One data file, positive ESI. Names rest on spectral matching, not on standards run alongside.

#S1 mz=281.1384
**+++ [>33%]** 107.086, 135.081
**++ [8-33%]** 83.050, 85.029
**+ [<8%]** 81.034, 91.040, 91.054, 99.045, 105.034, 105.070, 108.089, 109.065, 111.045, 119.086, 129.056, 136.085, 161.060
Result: Ion formula C15H21O5+; adduct and structure open. Confidence 1.00. Retention 9.7 min.
Peak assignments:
  83.050 C5H7O+
  85.029 C4H5O2+
  91.054 C7H7+
  105.034 C7H5O+
  105.070 C8H9+
  107.086 C8H11+
  111.045 C6H7O2+
  119.086 C9H11+
  135.081 C9H11O+

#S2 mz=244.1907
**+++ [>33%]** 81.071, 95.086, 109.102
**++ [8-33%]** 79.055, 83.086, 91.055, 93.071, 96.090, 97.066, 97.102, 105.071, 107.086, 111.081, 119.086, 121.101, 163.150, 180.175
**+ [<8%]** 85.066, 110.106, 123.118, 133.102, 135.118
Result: Likely formula C13H25NO3 ([M+H]+, ion C13H26NO3+). Confidence 0.99. Retention 9.3 min.
Peak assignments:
  79.055 C6H7+
  81.071 C6H9+
  83.086 C6H11+
  91.055 C7H7+
  93.071 C7H9+
  95.086 C7H11+
  97.066 C6H9O+
  97.102 C7H13+
  105.071 C8H9+
  107.086 C8H11+
  109.102 C8H13+
  111.081 C7H11O+
  119.086 C9H11+
  121.101 C9H13+
  123.118 C9H15+
  133.102 C10H13+
  180.175 C12H22N+
Ranked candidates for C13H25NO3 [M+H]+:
  13% 13-amino-13-oxotridecanoic acid, NC(=O)CCCCCCCCCCCC(=O)O (in silico)
  87% none of these

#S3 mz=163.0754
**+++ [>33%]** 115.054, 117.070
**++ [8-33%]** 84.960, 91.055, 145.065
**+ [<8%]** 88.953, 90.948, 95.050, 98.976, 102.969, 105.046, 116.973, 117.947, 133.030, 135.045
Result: Likely formula C10H10O2 ([M+H]+, ion C10H11O2+). Confidence 0.95. Retention 8.5 min.
Peak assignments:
  91.055 C7H7+
  95.050 C6H7O+
  115.054 C9H7+
  117.070 C9H9+
  145.065 C10H9O+

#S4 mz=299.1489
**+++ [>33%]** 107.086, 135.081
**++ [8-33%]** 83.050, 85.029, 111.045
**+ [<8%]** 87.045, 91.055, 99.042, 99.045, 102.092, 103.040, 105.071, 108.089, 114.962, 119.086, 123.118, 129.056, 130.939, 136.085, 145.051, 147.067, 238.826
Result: Likely formula C15H22O6 ([M+H]+, ion C15H23O6+). Confidence 0.95. Retention 8.2 min.
Peak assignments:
  83.050 C5H7O+
  85.029 C4H5O2+
  91.055 C7H7+
  99.045 C5H7O2+
  107.086 C8H11+
  111.045 C6H7O2+
  129.056 C6H9O3+
  135.081 C9H11O+
Ranked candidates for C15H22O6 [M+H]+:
  13% Cc1ccc(C2OCC(O)C(C(O)C(O)CO)O2)cc1C
  8% Cc1ccc(C2OC(CO)C(O)C(C(O)CO)O2)cc1C
  6% Cc1ccc(C2OCC(O)C(C(O)C(O)CO)O2)c(C)c1
  73% none of these

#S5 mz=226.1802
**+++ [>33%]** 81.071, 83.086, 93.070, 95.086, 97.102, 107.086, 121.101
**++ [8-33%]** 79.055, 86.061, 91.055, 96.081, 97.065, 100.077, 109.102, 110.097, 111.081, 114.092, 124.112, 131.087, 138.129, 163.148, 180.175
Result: Ion formula C13H24NO2+; adduct and structure open. Confidence 1.00. Retention 9.2 min.
Peak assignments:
  79.055 C6H7+
  81.071 C6H9+
  83.086 C6H11+
  86.061 C4H8NO+
  91.055 C7H7+
  93.070 C7H9+
  95.086 C7H11+
  96.081 C6H10N+
  97.065 C6H9O+
  97.102 C7H13+
  100.077 C5H10NO+
  107.086 C8H11+
  109.102 C8H13+
  110.097 C7H12N+
  111.081 C7H11O+
  114.092 C6H12NO+
  121.101 C9H13+
  124.112 C8H14N+
  131.087 C10H11+
  138.129 C9H16N+
  163.148 C12H19+
  180.175 C12H22N+

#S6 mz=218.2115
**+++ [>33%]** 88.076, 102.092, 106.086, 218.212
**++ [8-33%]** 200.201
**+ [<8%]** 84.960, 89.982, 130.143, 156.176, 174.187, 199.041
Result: Ion formula C12H28NO2+; adduct and structure open. Confidence 1.00. Retention 8.0 min.
Peak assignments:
  200.201 C12H26NO+
  218.212 precursor

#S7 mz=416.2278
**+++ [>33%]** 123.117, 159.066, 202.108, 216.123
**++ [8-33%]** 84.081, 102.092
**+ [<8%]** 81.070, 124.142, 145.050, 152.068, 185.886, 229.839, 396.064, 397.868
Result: Likely formula C20H33NO8 ([M+H]+, ion C20H34NO8+). Confidence 0.92. Retention 6.4 min.
Peak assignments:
  81.070 C6H9+
  84.081 C5H10N+
  102.092 C5H12NO+
  123.117 C9H15+
  145.050 C6H9O4+
  159.066 C7H11O4+
  202.108 C9H16NO4+
  216.123 C10H18NO4+

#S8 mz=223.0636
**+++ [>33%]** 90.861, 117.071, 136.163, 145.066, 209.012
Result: No confident match or formula. Retention 7.5 min.

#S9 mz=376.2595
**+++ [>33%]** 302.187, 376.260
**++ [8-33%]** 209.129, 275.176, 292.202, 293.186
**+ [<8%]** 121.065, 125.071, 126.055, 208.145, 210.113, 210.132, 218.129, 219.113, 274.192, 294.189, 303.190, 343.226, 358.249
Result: Ion formula C21H34N3O3+; adduct and structure open. Likely class: Benzene and substituted derivatives. Confidence 0.94. Retention 9.5 min.
Peak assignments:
  209.129 C11H17N2O2+
  210.113 C11H16NO3+
  218.129 C12H16N3O+
  219.113 C12H15N2O2+
  275.176 C16H23N2O2+
  292.202 C16H26N3O2+
  293.186 C16H25N2O3+
  302.187 C17H24N3O2+
  358.249 C21H32N3O2+
  376.260 precursor

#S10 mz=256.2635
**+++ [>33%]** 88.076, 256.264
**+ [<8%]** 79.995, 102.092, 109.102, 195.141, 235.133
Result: Likely formula C16H33NO ([M+H]+, ion C16H34NO+). Confidence 0.93. Retention 9.3 min.
Peak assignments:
  88.076 C4H10NO+
  102.092 C5H12NO+
  109.102 C8H13+
  256.264 precursor
Ranked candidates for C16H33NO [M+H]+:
  20% 4-Dodecylmorpholine, CCCCCCCCCCCCN1CCOCC1
  7% Palmitamide, CCCCCCCCCCCCCCCC(N)=O
  73% none of these

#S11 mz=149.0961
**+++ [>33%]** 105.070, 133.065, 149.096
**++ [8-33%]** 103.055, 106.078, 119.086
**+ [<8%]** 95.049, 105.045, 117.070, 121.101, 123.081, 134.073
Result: Ion formula C10H13O+; adduct and structure open. Confidence 1.00. Retention 9.7 min.
Peak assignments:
  95.049 C6H7O+
  103.055 C8H7+
  105.070 C8H9+
  106.078 C8H10+•
  119.086 C9H11+
  121.101 C9H13+
  123.081 C8H11O+
  133.065 C9H9O+
  149.096 precursor

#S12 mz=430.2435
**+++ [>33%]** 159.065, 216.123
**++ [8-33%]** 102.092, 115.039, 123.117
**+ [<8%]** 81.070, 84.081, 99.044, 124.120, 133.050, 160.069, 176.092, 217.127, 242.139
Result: Ion formula C21H36NO8+; adduct and structure open. Confidence 0.99. Retention 7.2 min.
Peak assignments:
  81.070 C6H9+
  84.081 C5H10N+
  99.044 C5H7O2+
  102.092 C5H12NO+
  115.039 C5H7O3+
  123.117 C9H15+
  159.065 C7H11O4+
  216.123 C10H18NO4+
  242.139 C12H20NO4+

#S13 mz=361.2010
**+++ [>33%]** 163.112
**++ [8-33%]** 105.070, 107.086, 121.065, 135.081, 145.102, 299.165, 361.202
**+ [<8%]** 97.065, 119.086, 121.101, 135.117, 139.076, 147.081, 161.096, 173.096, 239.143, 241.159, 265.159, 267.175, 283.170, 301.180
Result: [M+H]+ of Cortisone (C21H28O5); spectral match. OCC(=O)C1(O)CCC2C3CCC4=CC(=O)CCC4(C)C3C(=O)CC21C. Retention 8.8 min.
Peak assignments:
  97.065 C6H9O+
  105.070 C8H9+
  107.086 C8H11+
  119.086 C9H11+
  121.065 C8H9O+
  121.101 C9H13+
  135.081 C9H11O+
  135.117 C10H15+
  139.076 C8H11O2+
  145.102 C11H13+
  147.081 C10H11O+
  161.096 C11H13O+
  163.112 C11H15O+
  173.096 C12H13O+
  239.143 C17H19O+
  241.159 C17H21O+
  265.159 C19H21O+
  267.175 C19H23O+
  283.170 C19H23O2+
  299.165 C19H23O3+
  301.180 C19H25O3+ (*C1(O)CCC2C3CCC4=CC(=O)CCC4(C)C3C(=O)CC21C)
  361.202 precursor

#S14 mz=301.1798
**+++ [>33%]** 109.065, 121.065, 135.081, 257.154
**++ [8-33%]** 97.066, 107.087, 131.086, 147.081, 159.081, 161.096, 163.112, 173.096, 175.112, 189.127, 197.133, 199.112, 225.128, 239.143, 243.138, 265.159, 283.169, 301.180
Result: Ion formula C19H25O3+; adduct and structure open. Likely class: Steroids and steroid derivatives. Confidence 1.00. Retention 8.9 min.
Peak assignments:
  97.066 C6H9O+
  107.087 C8H11+
  109.065 C7H9O+
  121.065 C8H9O+
  131.086 C10H11+
  135.081 C9H11O+
  147.081 C10H11O+
  159.081 C11H11O+
  161.096 C11H13O+
  163.112 C11H15O+
  173.096 C12H13O+
  175.112 C12H15O+
  189.127 C13H17O+
  197.133 C15H17+
  199.112 C14H15O+
  225.128 C16H17O+
  239.143 C17H19O+
  243.138 C16H19O2+
  257.154 C17H21O2+
  265.159 C19H21O+
  283.169 C19H23O2+
  301.180 precursor

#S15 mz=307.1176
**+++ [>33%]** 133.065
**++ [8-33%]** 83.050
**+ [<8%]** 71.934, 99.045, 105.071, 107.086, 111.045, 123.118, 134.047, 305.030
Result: Ion formula C16H19O6+; adduct and structure open. Confidence 0.96. Retention 9.7 min.
Peak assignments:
  83.050 C5H7O+
  99.045 C5H7O2+
  105.071 C8H9+
  107.086 C8H11+
  111.045 C6H7O2+
  123.118 C9H15+
  133.065 C9H9O+

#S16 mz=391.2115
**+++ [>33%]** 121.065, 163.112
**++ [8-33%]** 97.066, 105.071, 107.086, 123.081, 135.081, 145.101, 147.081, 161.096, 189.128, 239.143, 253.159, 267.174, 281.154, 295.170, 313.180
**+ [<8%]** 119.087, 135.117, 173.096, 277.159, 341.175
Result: Likely formula C22H30O6 ([M+H]+, ion C22H31O6+). Likely class: Steroids and steroid derivatives. Confidence 0.95. Retention 9.0 min.
Peak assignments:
  97.066 C6H9O+
  105.071 C8H9+
  107.086 C8H11+
  119.087 C9H11+
  121.065 C8H9O+
  123.081 C8H11O+
  135.081 C9H11O+
  135.117 C10H15+
  145.101 C11H13+
  147.081 C10H11O+
  161.096 C11H13O+
  163.112 C11H15O+
  173.096 C12H13O+
  189.128 C13H17O+
  239.143 C17H19O+
  253.159 C18H21O+
  267.174 C19H23O+
  277.159 C20H21O+
  281.154 C19H21O2+
  295.170 C20H23O2+
  313.180 C20H25O3+
  341.175 C21H25O4+

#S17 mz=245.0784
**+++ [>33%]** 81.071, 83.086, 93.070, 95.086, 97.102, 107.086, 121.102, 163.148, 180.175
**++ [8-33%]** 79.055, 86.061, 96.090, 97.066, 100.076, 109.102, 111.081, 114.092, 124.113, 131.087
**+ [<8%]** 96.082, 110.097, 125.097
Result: Likely formula C12H14O4 ([M+Na]+, ion C12H14NaO4+). This ion alone may not settle the call. Confidence 0.91. Retention 9.3 min.
Peak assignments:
  79.055 C6H7+
  81.071 C6H9+
  83.086 C6H11+
  93.070 C7H9+
  95.086 C7H11+
  97.066 C6H9O+
  107.086 C8H11+
  109.102 C8H13+
  111.081 C7H11O+
  121.102 C9H13+
  125.097 C8H13O+
  131.087 C10H11+

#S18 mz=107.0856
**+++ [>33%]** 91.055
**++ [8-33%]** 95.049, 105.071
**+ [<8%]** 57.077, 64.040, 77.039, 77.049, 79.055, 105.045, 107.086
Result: Ion formula C8H11+; adduct and structure open. Confidence 1.00. Retention 9.1 min.
Peak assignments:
  91.055 C7H7+
  107.086 precursor
Ranked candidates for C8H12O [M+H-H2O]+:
  7% 2,5-dimethylcyclohexa-2,4-dien-1-ol, CC1=CC=C(C)C(O)C1
  6% 1,5-dimethylcyclohexa-2,4-dien-1-ol, CC1=CC=CC(C)(O)C1
  5% 1,4-dimethylcyclohexa-2,4-dien-1-ol, CC1=CCC(C)(O)C=C1
  82% none of these

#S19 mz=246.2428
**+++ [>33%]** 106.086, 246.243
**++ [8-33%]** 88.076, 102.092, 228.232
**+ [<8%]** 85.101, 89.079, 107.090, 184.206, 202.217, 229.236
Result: Ion formula C14H32NO2+; adduct and structure open. Likely class: Fatty Acyls. Confidence 1.00. Retention 8.8 min.
Peak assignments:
  184.206 C12H26N+
  202.217 C12H28NO+
  228.232 C14H30NO+
  246.243 precursor

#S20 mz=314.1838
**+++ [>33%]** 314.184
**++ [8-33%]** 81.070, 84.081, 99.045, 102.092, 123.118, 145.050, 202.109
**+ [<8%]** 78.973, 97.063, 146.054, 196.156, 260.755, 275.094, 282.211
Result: Likely formula C16H25N3O2 ([M+Na]+, ion C16H25N3NaO2+). Likely class: Organonitrogen compounds. This ion alone may not settle the call. Confidence 0.91. Retention 8.4 min.
Peak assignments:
  81.070 C6H9+
  84.081 C5H10N+
  97.063 C4H10NaO+
  99.045 C5H7O2+
  102.092 C5H12NO+
  123.118 C9H15+
  145.050 C7H8NNaO+•
  202.109 C10H15N2NaO+•
  314.184 precursor

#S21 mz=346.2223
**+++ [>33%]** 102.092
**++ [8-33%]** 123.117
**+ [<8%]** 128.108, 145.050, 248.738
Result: Likely formula C17H31NO6 ([M+H]+, ion C17H32NO6+). Confidence 0.99. Retention 5.1 min.
Peak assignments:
  102.092 C5H12NO+
  123.117 C9H15+
Ranked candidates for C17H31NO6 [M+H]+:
  16% CC1(C)CC(OC(=O)CCC(=O)OCCO)CC(C)(C)N1CCO (in silico)
  5% CC1(C)CC(OCCOC(=O)CCC(=O)O)CC(C)(C)N1CCO (in silico)
  79% none of these

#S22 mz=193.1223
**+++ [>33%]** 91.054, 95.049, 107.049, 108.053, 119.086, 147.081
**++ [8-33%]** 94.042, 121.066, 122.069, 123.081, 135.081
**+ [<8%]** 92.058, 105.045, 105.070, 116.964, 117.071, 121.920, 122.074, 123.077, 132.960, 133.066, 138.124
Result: Ion formula C12H17O2+; adduct and structure open. Confidence 1.00. Retention 9.7 min.
Peak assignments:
  91.054 C7H7+
  95.049 C6H7O+
  105.070 C8H9+
  107.049 C7H7O+
  117.071 C9H9+
  119.086 C9H11+
  121.066 C8H9O+
  123.081 C8H11O+
  133.066 C9H9O+
  135.081 C9H11O+
  147.081 C10H11O+

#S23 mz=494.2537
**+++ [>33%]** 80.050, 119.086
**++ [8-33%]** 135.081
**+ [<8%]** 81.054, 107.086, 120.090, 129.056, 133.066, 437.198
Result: C29H36NO6+ fits the precursor and fragments; [M+H]+ of C29H35NO6. Structure not assigned. Retention 9.7 min.
Peak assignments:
  80.050 C5H6N+
  119.086 C9H11+
  135.081 C9H11O+

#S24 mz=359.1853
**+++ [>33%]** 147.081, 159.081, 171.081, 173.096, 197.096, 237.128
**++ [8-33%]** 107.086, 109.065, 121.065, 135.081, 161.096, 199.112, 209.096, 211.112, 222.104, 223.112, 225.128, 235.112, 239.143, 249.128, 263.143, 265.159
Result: Likely formula C21H26O5 ([M+H]+, ion C21H27O5+). Confidence 0.99. Retention 8.7 min.
Peak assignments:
  107.086 C8H11+
  109.065 C7H9O+
  121.065 C8H9O+
  135.081 C9H11O+
  147.081 C10H11O+
  159.081 C11H11O+
  161.096 C11H13O+
  171.081 C12H11O+
  173.096 C12H13O+
  197.096 C14H13O+
  199.112 C14H15O+
  209.096 C15H13O+
  211.112 C15H15O+
  222.104 C16H14O+•
  223.112 C16H15O+
  225.128 C16H17O+
  237.128 C17H17O+
  239.143 C17H19O+
  249.128 C18H17O+
  263.143 C19H19O+
  265.159 C19H21O+
Ranked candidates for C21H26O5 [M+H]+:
  12% prednisone, CC12C=CC(=O)C=C1CCC1C2C(=O)CC2(C)C1CCC2(O)C(=O)CO
  88% none of these

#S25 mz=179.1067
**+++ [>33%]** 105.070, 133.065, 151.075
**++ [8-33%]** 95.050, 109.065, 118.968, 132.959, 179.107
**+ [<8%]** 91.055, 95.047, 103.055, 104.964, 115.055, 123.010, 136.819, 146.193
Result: Ion formula C11H15O2+; adduct and structure open. Confidence 1.00. Retention 9.4 min.
Peak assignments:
  91.055 C7H7+
  95.050 C6H7O+
  103.055 C8H7+
  105.070 C8H9+
  109.065 C7H9O+
  133.065 C9H9O+
  151.075 C9H11O2+
  179.107 precursor

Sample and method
MS platform: Thermo Fusion
Material: metabolite standards
Run type: standard
Data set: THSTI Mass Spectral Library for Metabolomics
Keywords: metabolomics, standards
